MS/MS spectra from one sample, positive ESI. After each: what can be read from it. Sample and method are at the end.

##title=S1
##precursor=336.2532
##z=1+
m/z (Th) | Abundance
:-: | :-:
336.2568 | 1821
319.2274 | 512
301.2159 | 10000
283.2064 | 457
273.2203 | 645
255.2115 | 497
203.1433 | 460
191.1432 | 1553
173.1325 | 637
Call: Likely formula C20H30O3 ([M+NH4]+, ion C20H34NO3+). Elutes at 610 s.
Possible structures for C20H30O3 [M+NH4]+ (probability): 0.06 15-deoxy--delta12,14-Prostaglandin A1, CCCCCC=CC=C1C=CC(=O)C1CCCCCCC(=O)O | 0.04 CCCCCC=CC=C1C(=O)CCC1CC=CCCCC(=O)O | 0.90 not listed
Assigned peaks: 173.1325 = C13H17+ | 191.1432 = C13H19O+ | 203.1433 = C14H19O+ | 255.2115 = C19H27+ (CH7NO3 lost) | 283.2064 = C20H27O+ (2 H2O + NH3 lost) | 301.2159 = C20H29O2+ (H2O + NH3 lost) | 319.2274 = C20H31O3+ (NH3 lost) | 336.2568 = C20H34NO3+ (precursor)

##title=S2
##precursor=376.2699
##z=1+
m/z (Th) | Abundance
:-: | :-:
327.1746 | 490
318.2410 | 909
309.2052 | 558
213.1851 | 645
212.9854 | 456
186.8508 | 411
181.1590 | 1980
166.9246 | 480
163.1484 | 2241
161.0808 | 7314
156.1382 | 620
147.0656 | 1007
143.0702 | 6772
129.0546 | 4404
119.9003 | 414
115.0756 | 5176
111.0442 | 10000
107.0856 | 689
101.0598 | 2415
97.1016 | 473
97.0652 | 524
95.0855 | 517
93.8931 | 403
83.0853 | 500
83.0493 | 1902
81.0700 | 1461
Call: Likely formula C19H34O6 ([M+NH4]+, ion C19H38NO6+). Class: Fatty Acyls. Elutes at 612 s.
Assigned peaks: 81.0700 = C6H9+ | 83.0493 = C5H7O+ | 83.0853 = C6H11+ | 95.0855 = C7H11+ | 97.0652 = C6H9O+ | 97.1016 = C7H13+ | 101.0598 = C5H9O2+ | 107.0856 = C8H11+ | 111.0442 = C6H7O2+ | 115.0756 = C6H11O2+ | 129.0546 = C6H9O3+ | 143.0702 = C7H11O3+ | 147.0656 = C6H11O4+ | 156.1382 = C9H18NO+ | 161.0808 = C7H13O4+ | 163.1484 = C12H19+ | 181.1590 = C12H21O+ | 213.1851 = C13H25O2+ | 309.2052 = C18H29O4+ (CH9NO2 lost)

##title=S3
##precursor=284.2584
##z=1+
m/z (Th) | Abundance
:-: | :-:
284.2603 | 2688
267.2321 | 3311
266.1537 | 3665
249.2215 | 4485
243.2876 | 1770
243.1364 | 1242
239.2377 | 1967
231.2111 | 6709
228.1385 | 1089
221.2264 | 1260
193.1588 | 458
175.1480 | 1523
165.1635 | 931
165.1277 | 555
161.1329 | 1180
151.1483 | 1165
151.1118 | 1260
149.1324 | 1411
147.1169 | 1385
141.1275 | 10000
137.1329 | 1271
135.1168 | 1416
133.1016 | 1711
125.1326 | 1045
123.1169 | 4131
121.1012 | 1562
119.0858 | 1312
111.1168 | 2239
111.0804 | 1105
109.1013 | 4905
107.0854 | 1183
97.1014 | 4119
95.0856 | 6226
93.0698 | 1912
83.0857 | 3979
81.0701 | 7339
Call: Composition C17H34NO2+; not identified further. Elutes at 615 s.
Assigned peaks: 81.0701 = C6H9+ | 83.0857 = C6H11+ | 93.0698 = C7H9+ | 95.0856 = C7H11+ | 97.1014 = C7H13+ | 107.0854 = C8H11+ | 109.1013 = C8H13+ | 111.0804 = C7H11O+ | 111.1168 = C8H15+ | 119.0858 = C9H11+ | 121.1012 = C9H13+ | 123.1169 = C9H15+ | 125.1326 = C9H17+ | 133.1016 = C10H13+ | 135.1168 = C10H15+ | 137.1329 = C10H17+ | 141.1275 = C9H17O+ | 147.1169 = C11H15+ | 149.1324 = C11H17+ | 151.1118 = C10H15O+ | 151.1483 = C11H19+ | 165.1635 = C12H21+ | 221.2264 = C16H29+ (CH5NO2 lost) | 231.2111 = C17H27+ (2 H2O + NH3 lost) | 239.2377 = C16H31O+ (CH3NO lost) | 249.2215 = C17H29O+ (H2O + NH3 lost) | 267.2321 = C17H31O2+ (NH3 lost) | 284.2603 = C17H34NO2+ (precursor)

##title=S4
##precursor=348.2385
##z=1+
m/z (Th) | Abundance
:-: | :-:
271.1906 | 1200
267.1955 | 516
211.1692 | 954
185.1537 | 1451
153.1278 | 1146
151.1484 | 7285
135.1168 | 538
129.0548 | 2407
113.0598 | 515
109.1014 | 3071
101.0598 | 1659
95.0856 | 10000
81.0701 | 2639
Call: Likely formula C17H30O6 ([M+NH4]+, ion C17H34NO6+). Elutes at 617 s.
Possible structures for C17H30O6 [M+NH4]+ (probability): 0.11 (3,7-diacetyloxy-2,8-dimethylnonan-5-yl) acetate, CC(=O)OC(CC(OC(C)=O)C(C)C)CC(OC(C)=O)C(C)C | 0.04 2,2-bis(acetyloxymethyl)nonyl acetate, CCCCCCCC(COC(C)=O)(COC(C)=O)COC(C)=O | 0.85 not listed
Assigned peaks: 81.0701 = C6H9+ | 95.0856 = C7H11+ | 101.0598 = C5H9O2+ | 109.1014 = C8H13+ | 113.0598 = C6H9O2+ | 129.0548 = C6H9O3+ | 135.1168 = C10H15+ | 151.1484 = C11H19+ | 153.1278 = C10H17O+ | 185.1537 = C11H21O2+ | 211.1692 = C13H23O2+ | 267.1955 = C16H27O3+ (CH7NO3 lost) | 271.1906 = C15H27O4+ (C2H7NO2 lost)

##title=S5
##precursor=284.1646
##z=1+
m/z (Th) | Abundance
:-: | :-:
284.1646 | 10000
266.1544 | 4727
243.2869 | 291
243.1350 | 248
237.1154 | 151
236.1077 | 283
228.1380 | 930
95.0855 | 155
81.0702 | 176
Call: Likely formula C18H21NO2 ([M+H]+, ion C18H22NO2+). Elutes at 617 s.
Assigned peaks: 228.1380 = C15H18NO+ (C3H4O lost) | 236.1077 = C16H14NO+ (C2H8O lost) | 266.1544 = C18H20NO+ (H2O lost) | 284.1646 = C18H22NO2+ (precursor)

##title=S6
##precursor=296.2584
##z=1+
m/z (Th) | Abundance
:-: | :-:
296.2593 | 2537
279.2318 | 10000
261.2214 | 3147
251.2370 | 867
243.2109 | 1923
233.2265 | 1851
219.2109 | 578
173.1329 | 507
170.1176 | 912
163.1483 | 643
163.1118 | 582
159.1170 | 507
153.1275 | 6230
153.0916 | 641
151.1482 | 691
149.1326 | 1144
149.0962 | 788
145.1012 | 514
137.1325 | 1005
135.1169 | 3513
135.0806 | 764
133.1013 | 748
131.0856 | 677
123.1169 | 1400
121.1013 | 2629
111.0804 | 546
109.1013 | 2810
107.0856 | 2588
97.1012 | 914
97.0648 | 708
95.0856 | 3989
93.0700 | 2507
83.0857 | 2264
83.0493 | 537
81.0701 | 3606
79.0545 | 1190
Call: Composition C18H34NO2+; not identified further. Elutes at 618 s.
Assigned peaks: 79.0545 = C6H7+ | 81.0701 = C6H9+ | 83.0493 = C5H7O+ | 83.0857 = C6H11+ | 93.0700 = C7H9+ | 95.0856 = C7H11+ | 97.0648 = C6H9O+ | 97.1012 = C7H13+ | 107.0856 = C8H11+ | 109.1013 = C8H13+ | 111.0804 = C7H11O+ | 121.1013 = C9H13+ | 123.1169 = C9H15+ | 131.0856 = C10H11+ | 133.1013 = C10H13+ | 135.0806 = C9H11O+ | 135.1169 = C10H15+ | 137.1325 = C10H17+ | 145.1012 = C11H13+ | 149.0962 = C10H13O+ | 149.1326 = C11H17+ | 151.1482 = C11H19+ | 153.0916 = C9H13O2+ | 153.1275 = C10H17O+ | 159.1170 = C12H15+ | 163.1483 = C12H19+ | 170.1176 = C9H16NO2+ | 219.2109 = C16H27+ (C2H7NO2 lost) | 233.2265 = C17H29+ (CH5NO2 lost) | 243.2109 = C18H27+ (2 H2O + NH3 lost) | 251.2370 = C17H31O+ (CH3NO lost) | 261.2214 = C18H29O+ (H2O + NH3 lost) | 279.2318 = C18H31O2+ (NH3 lost) | 296.2593 = C18H34NO2+ (precursor)

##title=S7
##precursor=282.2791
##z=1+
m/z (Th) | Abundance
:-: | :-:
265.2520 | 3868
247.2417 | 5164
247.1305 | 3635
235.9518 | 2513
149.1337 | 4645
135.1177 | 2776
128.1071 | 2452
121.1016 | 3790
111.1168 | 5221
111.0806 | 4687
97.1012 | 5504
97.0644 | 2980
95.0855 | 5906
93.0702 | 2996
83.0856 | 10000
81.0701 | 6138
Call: [M+H]+ of C18H35NO. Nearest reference: FA 18:1 amide; the fit is partial. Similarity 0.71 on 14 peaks. Elutes at 620 s.
Assigned peaks: 81.0701 = C6H9+ | 83.0856 = C6H11+ | 93.0702 = C7H9+ | 95.0855 = C7H11+ | 97.0644 = C6H9O+ | 97.1012 = C7H13+ | 111.0806 = C7H11O+ | 111.1168 = C8H15+ | 121.1016 = C9H13+ | 128.1071 = C7H14NO+ | 135.1177 = C10H15+ | 149.1337 = C11H17+ | 247.2417 = C18H31+ (H2O + NH3 lost) | 265.2520 = C18H33O+ (NH3 lost)

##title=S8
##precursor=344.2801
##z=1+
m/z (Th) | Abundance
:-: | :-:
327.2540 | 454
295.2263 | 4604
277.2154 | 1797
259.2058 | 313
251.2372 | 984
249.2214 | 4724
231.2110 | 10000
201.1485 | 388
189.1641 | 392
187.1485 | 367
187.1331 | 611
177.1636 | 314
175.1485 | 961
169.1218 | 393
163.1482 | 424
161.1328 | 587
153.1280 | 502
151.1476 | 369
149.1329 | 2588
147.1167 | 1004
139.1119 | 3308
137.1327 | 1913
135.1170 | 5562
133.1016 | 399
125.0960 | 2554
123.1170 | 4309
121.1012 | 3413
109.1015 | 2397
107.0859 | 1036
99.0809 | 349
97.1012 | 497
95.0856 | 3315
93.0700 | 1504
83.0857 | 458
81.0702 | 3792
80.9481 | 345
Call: Likely formula C19H34O4 ([M+NH4]+, ion C19H38NO4+). Elutes at 622 s.
Assigned peaks: 81.0702 = C6H9+ | 83.0857 = C6H11+ | 93.0700 = C7H9+ | 95.0856 = C7H11+ | 97.1012 = C7H13+ | 107.0859 = C8H11+ | 109.1015 = C8H13+ | 121.1012 = C9H13+ | 123.1170 = C9H15+ | 125.0960 = C8H13O+ | 135.1170 = C10H15+ | 137.1327 = C10H17+ | 139.1119 = C9H15O+ | 147.1167 = C11H15+ | 149.1329 = C11H17+ | 153.1280 = C10H17O+ | 161.1328 = C12H17+ | 163.1482 = C12H19+ | 175.1485 = C13H19+ | 187.1331 = C10H19O3+ | 231.2110 = C17H27+ | 249.2214 = C17H29O+ (C2H9NO3 lost) | 251.2372 = C17H31O+ (C2H7NO3 lost) | 277.2154 = C18H29O2+ (CH9NO2 lost) | 295.2263 = C18H31O3+ (CH7NO lost) | 327.2540 = C19H35O4+ (NH3 lost)

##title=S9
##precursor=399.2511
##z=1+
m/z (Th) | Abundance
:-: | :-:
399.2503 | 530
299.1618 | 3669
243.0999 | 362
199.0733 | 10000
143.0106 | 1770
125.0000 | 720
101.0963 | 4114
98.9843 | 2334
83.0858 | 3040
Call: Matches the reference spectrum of Tri(butoxyethyl)phosphate. Formula C18H39O7P, ion [M+H]+, structure P(=O)(OCCOCCCC)(OCCOCCCC)OCCOCCCC. Compound class: Organic acids and derivatives > Organic phosphoric acids and derivatives. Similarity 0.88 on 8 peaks. Elutes at 624 s.
Assigned peaks: 83.0858 = C6H11+ | 98.9843 = H4O4P+ | 101.0963 = C6H13O+ | 125.0000 = C2H6O4P+ | 143.0106 = C2H8O5P+ | 199.0733 = C6H16O5P+ | 243.0999 = C8H20O6P+ | 299.1618 = C12H28O6P+ | 399.2503 = C18H40O7P+ (precursor)

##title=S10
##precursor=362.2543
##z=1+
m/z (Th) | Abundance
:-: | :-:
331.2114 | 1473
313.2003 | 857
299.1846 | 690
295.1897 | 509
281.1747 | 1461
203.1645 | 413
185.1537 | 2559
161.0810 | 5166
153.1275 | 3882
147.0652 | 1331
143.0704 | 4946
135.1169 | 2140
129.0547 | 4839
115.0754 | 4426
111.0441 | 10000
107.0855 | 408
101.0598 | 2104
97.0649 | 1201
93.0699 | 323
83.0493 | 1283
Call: Composition C18H36NO6+; not identified further. Class: Fatty Acyls. Elutes at 624 s.
Assigned peaks: 83.0493 = C5H7O+ | 97.0649 = C6H9O+ | 101.0598 = C5H9O2+ | 107.0855 = C8H11+ | 111.0441 = C6H7O2+ | 115.0754 = C6H11O2+ | 129.0547 = C6H9O3+ | 135.1169 = C10H15+ | 143.0704 = C7H11O3+ | 147.0652 = C6H11O4+ | 153.1275 = C10H17O+ | 161.0810 = C7H13O4+ | 185.1537 = C11H21O2+ | 203.1645 = C11H23O3+ | 281.1747 = C16H25O4+ (C2H11NO2 lost) | 295.1897 = C17H27O4+ (CH9NO2 lost) | 299.1846 = C16H27O5+ (C2H9NO lost) | 313.2003 = C17H29O5+ (CH7NO lost) | 331.2114 = C17H31O6+ (CH5N lost)

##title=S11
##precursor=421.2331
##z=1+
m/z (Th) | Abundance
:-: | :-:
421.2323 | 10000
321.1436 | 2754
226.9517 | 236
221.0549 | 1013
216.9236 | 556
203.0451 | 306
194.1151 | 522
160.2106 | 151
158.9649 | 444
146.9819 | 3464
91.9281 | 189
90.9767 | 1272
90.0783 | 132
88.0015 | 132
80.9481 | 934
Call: Likely formula C18H39O7P ([M+Na]+, ion C18H39NaO7P+). Elutes at 627 s.
Possible structures for C18H39O7P [M+Na]+ (probability): 0.16 Tri(butoxyethyl)phosphate, CCCCOCCOP(=O)(OCCOCCCC)OCCOCCCC | 0.84 not listed
Assigned peaks: 146.9819 = C2H5NaO4P+ | 203.0451 = C6H13NaO4P+ | 221.0549 = C6H15NaO5P+ | 321.1436 = C12H27NaO6P+ | 421.2323 = C18H39NaO7P+ (precursor)

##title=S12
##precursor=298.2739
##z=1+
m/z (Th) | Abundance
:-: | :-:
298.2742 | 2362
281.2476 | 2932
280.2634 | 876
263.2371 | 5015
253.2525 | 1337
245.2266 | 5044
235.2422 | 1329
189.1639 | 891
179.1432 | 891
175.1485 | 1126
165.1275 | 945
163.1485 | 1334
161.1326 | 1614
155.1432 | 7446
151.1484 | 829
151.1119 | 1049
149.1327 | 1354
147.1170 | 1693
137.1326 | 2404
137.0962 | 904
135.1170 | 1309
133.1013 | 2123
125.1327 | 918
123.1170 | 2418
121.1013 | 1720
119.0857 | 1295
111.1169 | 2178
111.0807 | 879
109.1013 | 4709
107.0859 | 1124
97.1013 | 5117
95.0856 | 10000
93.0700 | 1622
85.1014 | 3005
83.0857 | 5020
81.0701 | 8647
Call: Composition C18H36NO2+; not identified further. Elutes at 630 s.
Assigned peaks: 81.0701 = C6H9+ | 83.0857 = C6H11+ | 85.1014 = C6H13+ | 93.0700 = C7H9+ | 95.0856 = C7H11+ | 97.1013 = C7H13+ | 107.0859 = C8H11+ | 109.1013 = C8H13+ | 111.0807 = C7H11O+ | 111.1169 = C8H15+ | 119.0857 = C9H11+ | 121.1013 = C9H13+ | 123.1170 = C9H15+ | 125.1327 = C9H17+ | 133.1013 = C10H13+ | 135.1170 = C10H15+ | 137.0962 = C9H13O+ | 137.1326 = C10H17+ | 147.1170 = C11H15+ | 149.1327 = C11H17+ | 151.1119 = C10H15O+ | 151.1484 = C11H19+ | 155.1432 = C10H19O+ | 161.1326 = C12H17+ | 163.1485 = C12H19+ | 235.2422 = C17H31+ (CH5NO2 lost) | 245.2266 = C18H29+ (2 H2O + NH3 lost) | 253.2525 = C17H33O+ (CH3NO lost) | 263.2371 = C18H31O+ (H2O + NH3 lost) | 280.2634 = C18H34NO+ (H2O lost) | 281.2476 = C18H33O2+ (NH3 lost) | 298.2742 = C18H36NO2+ (precursor)

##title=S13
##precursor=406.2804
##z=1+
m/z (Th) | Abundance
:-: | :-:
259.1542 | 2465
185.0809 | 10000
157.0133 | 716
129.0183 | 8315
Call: Likely formula C20H36O7 ([M+NH4]+, ion C20H40NO7+). Class: Carboxylic acids and derivatives. Elutes at 632 s.
Possible structures for C20H36O7 [M+NH4]+ (probability): 0.28 CCCCCCOC(=O)C(O)(CC(=O)OCCCC)CC(=O)OCCCC | 0.15 CCCCCCOC(=O)CC(O)(CC(=O)OCCCC)C(=O)OCCCC (in silico) | 0.04 tributyl 2-ethoxypropane-1,2,3-tricarboxylate, CCCCOC(=O)CC(CC(=O)OCCCC)(OCC)C(=O)OCCCC | 0.53 not listed
Assigned peaks: 129.0183 = C5H5O4+ | 157.0133 = C6H5O5+ | 185.0809 = C9H13O4+ | 259.1542 = C13H23O5+

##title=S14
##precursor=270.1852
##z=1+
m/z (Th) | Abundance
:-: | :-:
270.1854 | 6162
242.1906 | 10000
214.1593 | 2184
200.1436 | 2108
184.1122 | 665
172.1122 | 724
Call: Likely formula C18H23NO ([M+H]+, ion C18H24NO+). Elutes at 635 s.
Assigned peaks: 172.1122 = C12H14N+ (C6H10O lost) | 184.1122 = C13H14N+ (C5H10O lost) | 200.1436 = C14H18N+ (C4H6O lost) | 214.1593 = C15H20N+ (C3H4O lost) | 242.1906 = C17H24N+ (CO lost) | 270.1854 = C18H24NO+ (precursor)

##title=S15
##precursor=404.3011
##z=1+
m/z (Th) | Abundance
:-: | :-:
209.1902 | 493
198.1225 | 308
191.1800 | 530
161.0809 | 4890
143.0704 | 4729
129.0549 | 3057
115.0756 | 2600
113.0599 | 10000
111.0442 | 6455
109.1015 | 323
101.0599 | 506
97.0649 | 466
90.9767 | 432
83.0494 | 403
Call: Composition C21H42NO6+; not identified further. Elutes at 635 s.
Assigned peaks: 83.0494 = C5H7O+ | 97.0649 = C6H9O+ | 101.0599 = C5H9O2+ | 111.0442 = C6H7O2+ | 113.0599 = C6H9O2+ | 115.0756 = C6H11O2+ | 129.0549 = C6H9O3+ | 143.0704 = C7H11O3+ | 161.0809 = C7H13O4+ | 191.1800 = C14H23+ | 209.1902 = C14H25O+

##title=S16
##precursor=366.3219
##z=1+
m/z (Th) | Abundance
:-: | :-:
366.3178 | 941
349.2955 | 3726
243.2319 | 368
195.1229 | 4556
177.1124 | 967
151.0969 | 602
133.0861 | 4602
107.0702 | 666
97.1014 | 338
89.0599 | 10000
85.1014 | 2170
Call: Likely formula C19H40O5 ([M+NH4]+, ion C19H44NO5+). Class: Organooxygen compounds. Elutes at 639 s.
Possible structures for C19H40O5 [M+NH4]+ (probability): 0.49 2-[2-[2-(2-undecoxyethoxy)ethoxy]ethoxy]ethanol, CCCCCCCCCCCOCCOCCOCCOCCO | 0.51 not listed
Assigned peaks: 85.1014 = C6H13+ | 107.0702 = C4H11O3+ | 151.0969 = C6H15O4+ | 195.1229 = C8H19O5+ | 349.2955 = C19H41O5+ (NH3 lost) | 366.3178 = C19H44NO5+ (precursor)

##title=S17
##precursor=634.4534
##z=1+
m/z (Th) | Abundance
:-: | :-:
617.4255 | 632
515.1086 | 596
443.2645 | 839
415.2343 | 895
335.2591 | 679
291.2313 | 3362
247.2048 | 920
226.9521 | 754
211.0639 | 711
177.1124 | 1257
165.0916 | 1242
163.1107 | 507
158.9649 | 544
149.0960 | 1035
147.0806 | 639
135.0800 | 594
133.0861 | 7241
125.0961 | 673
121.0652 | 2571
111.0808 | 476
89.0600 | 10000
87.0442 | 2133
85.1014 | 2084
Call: [M+NH4]+ of C33H60O10. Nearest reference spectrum Nonoxynol-9, CCCCCCCCCc1ccc(OCCOCCOCCOCCOCCOCCOCCOCCOCCO)cc1; the fit is partial, so an isomer is as likely. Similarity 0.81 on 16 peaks. Elutes at 640 s.
Assigned peaks: 85.1014 = C6H13+ | 87.0442 = C4H7O2+ | 89.0600 = C4H9O2+ | 121.0652 = C8H9O+ | 133.0861 = C6H13O3+ | 135.0800 = C9H11O+ | 147.0806 = C10H11O+ | 149.0960 = C10H13O+ | 165.0916 = C10H13O2+ | 177.1124 = C8H17O4+ | 247.2048 = C17H27O+ | 291.2313 = C19H31O2+ | 335.2591 = C21H35O3+ | 617.4255 = C33H61O10+ (NH3 lost)

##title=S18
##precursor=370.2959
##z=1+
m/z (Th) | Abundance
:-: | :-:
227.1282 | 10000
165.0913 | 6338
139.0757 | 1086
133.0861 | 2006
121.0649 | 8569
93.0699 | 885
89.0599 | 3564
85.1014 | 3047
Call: Likely formula C21H36O4 ([M+NH4]+, ion C21H40NO4+). Elutes at 643 s.
Possible structures for C21H36O4 [M+NH4]+ (probability): 0.29 CCCCCCC(C)(C)c1ccc(OCCOCCOCCO)cc1 | 0.71 not listed
Assigned peaks: 85.1014 = C6H13+ | 93.0699 = C7H9+ | 121.0649 = C8H9O+ | 139.0757 = C8H11O2+ | 165.0913 = C10H13O2+ | 227.1282 = C12H19O4+

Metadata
Source given for the study: environmental samples
Acquired on: Q Exactive
Material: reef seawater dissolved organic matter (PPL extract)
Extract: solid-phase extraction (PPL)
Setting: coral reef, Moorea
Dataset: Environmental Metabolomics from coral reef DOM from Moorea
